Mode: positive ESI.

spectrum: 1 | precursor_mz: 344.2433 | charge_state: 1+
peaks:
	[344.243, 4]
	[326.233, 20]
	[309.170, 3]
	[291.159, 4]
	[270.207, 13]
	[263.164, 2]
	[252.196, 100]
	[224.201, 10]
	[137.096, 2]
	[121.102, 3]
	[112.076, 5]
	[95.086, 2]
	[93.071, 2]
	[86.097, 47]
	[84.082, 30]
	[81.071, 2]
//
C18H34NO5+; most likely C18H33NO5 as [M+H]+. No structure assigned. tR 259 s.
Ranked candidates for C18H33NO5 [M+H]+: O=C(CCCCCCCCC(=O)N1CCCCC1)OCC(O)CO (in silico) (15%) | not listed (85%)

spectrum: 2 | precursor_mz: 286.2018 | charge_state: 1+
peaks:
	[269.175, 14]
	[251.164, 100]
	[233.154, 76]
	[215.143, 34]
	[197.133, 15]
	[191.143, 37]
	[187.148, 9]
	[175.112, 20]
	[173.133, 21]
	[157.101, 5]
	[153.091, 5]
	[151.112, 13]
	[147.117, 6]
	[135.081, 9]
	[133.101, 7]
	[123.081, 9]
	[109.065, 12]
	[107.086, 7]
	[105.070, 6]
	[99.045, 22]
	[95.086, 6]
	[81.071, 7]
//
Composition C15H28NO4+; not identified further. tR 259 s.

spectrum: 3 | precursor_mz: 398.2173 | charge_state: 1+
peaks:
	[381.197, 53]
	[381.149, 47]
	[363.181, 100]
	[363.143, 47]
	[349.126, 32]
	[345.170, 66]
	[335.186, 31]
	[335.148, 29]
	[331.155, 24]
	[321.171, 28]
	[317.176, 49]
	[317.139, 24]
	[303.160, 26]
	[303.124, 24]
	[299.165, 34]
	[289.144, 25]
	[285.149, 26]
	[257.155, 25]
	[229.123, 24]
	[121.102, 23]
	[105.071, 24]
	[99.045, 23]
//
Composition C20H32NO7+; not identified further. tR 258 s.

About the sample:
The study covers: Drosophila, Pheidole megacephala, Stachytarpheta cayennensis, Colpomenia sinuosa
MS platform: Q Exactive
Preparation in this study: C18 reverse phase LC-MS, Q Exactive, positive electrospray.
Latitude and longitude as deposited: 21.65 N, 158.07 W
Extract: methanol (100%)
Method: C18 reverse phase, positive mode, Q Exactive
Material: seawater dissolved organic matter
Study: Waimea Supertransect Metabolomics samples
